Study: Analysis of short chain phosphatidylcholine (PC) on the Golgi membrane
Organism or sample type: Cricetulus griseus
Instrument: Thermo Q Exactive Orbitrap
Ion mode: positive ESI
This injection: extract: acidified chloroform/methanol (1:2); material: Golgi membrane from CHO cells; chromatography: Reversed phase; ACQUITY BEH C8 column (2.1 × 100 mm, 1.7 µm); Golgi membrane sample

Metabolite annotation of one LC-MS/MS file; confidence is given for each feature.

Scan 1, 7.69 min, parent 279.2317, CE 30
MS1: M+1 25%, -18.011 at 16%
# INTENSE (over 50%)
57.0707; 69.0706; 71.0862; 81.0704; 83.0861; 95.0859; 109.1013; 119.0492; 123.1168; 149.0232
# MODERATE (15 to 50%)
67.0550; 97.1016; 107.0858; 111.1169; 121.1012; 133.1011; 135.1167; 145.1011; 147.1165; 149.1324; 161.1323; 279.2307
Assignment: Best ion formula, uncertain: C18H31O2+. Estimated probability 0.72.
Peak formulas, by exact mass: 57.0707 = C4H9+; 67.0550 = C5H7+; 69.0706 = C5H9+; 71.0862 = C5H11+; 81.0704 = C6H9+ (loss of C12H22O2); 83.0861 = C6H11+ (loss of C12H20O2); 95.0859 = C7H11+ (loss of C11H20O2); 97.1016 = C7H13+ (loss of C11H18O2); 107.0858 = C8H11+ (loss of C10H20O2); 109.1013 = C8H13+ (loss of C10H18O2); 111.1169 = C8H15+ (loss of C10H16O2); 119.0492 = C8H7O+ (loss of C10H24O); 121.1012 = C9H13+ (loss of C9H18O2); 133.1011 = C10H13+ (loss of C8H18O2); 135.1167 = C10H15+ (loss of C8H16O2); 145.1011 = C11H13+ (loss of C7H18O2); 147.1165 = C11H15+ (loss of C7H16O2); 149.1324 = C11H17+ (loss of C7H14O2); 161.1323 = C12H17+ (loss of C6H14O2); 279.2307 = C18H31O2+ precursor

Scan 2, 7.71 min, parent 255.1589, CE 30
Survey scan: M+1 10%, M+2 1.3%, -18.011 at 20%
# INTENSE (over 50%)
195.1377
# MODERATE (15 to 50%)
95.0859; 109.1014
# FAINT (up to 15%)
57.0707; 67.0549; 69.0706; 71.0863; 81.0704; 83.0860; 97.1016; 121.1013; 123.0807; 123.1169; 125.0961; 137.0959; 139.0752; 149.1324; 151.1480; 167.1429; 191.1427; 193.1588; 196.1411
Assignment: Ion formula C14H23O4+; adduct and structure open. Estimated probability 0.99.
Peak formulas, by exact mass: 57.0707 = C4H9+ (loss of C10H14O4); 69.0706 = C5H9+ (loss of C9H14O4); 71.0863 = C5H11+ (loss of C9H12O4); 81.0704 = C6H9+ (loss of C8H14O4); 83.0860 = C6H11+ (loss of C8H12O4); 95.0859 = C7H11+ (loss of C7H12O4); 97.1016 = C7H13+ (loss of C7H10O4); 109.1014 = C8H13+ (loss of C6H10O4); 121.1013 = C9H13+ (loss of C5H10O4); 123.0807 = C8H11O+ (loss of C6H12O3); 125.0961 = C8H13O+ (loss of C6H10O3); 137.0959 = C9H13O+ (loss of C5H10O3); 139.0752 = C8H11O2+ (loss of C6H12O2); 149.1324 = C11H17+ (loss of C3H6O4); 151.1480 = C11H19+ (loss of C3H4O4); 167.1429 = C11H19O+ (loss of C3H4O3); 191.1427 = C13H19O+ (loss of CH2O2 + H2O); 193.1588 = C13H21O+ (loss of CH2O3); 195.1377 = C12H19O2+ (loss of C2H4O2)

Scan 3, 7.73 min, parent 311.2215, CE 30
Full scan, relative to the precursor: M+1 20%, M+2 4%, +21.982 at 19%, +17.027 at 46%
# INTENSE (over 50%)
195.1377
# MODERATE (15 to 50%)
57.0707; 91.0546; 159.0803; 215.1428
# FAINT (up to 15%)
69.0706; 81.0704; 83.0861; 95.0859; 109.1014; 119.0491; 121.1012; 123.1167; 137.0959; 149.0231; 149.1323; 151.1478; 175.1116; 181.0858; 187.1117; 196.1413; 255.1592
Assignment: C18H31O4+; most likely C18H30O4 as [M+H]+. No structure assigned. Estimated probability 0.90.
Peak formulas, by exact mass: 57.0707 = C4H9+; 69.0706 = C5H9+; 81.0704 = C6H9+; 83.0861 = C6H11+; 91.0546 = C7H7+; 95.0859 = C7H11+; 109.1014 = C8H13+; 119.0491 = C8H7O+ (loss of C10H24O3); 121.1012 = C9H13+ (loss of C9H18O4); 137.0959 = C9H13O+ (loss of C9H18O3); 149.1323 = C11H17+ (loss of C7H14O4); 151.1478 = C11H19+ (loss of C7H12O4); 159.0803 = C11H11O+ (loss of C7H20O3); 181.0858 = C10H13O3+ (loss of C8H18O); 195.1377 = C12H19O2+ (loss of C6H12O2); 215.1428 = C15H19O+ (loss of C3H12O3); 255.1592 = C14H23O4+ (loss of C4H8)

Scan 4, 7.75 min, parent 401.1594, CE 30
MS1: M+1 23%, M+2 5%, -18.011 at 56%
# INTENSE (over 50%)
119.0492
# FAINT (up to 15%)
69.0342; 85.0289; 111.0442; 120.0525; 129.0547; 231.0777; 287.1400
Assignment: C22H25O7+; most likely C22H24O7 as [M+H]+. No structure assigned. Estimated probability 0.92.
Peak formulas, by exact mass: 85.0289 = C4H5O2+; 111.0442 = C6H7O2+; 119.0492 = C8H7O+

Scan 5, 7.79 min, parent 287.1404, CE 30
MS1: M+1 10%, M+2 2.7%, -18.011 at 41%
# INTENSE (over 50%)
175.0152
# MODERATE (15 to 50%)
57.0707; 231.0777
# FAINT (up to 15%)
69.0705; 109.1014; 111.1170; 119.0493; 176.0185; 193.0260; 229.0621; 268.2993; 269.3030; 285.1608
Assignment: C14H24O4P+; most likely C14H23O4P as [M+H]+. No structure assigned. Estimated probability 0.95.
Possible structures for C14H23O4P [M+H]+ (probability): 30% (2,4-ditert-butylphenyl) dihydrogen phosphate, CC(C)(C)c1ccc(OP(=O)(O)O)c(C(C)(C)C)c1; 20% (3,5-ditert-butylphenyl) dihydrogen phosphate, CC(C)(C)c1cc(OP(=O)(O)O)cc(C(C)(C)C)c1; 50% something else
Peak formulas, by exact mass: 57.0707 = C4H9+; 69.0705 = C5H9+; 175.0152 = C6H8O4P+ (loss of C8H16); 231.0777 = C10H16O4P+ (loss of C4H8)
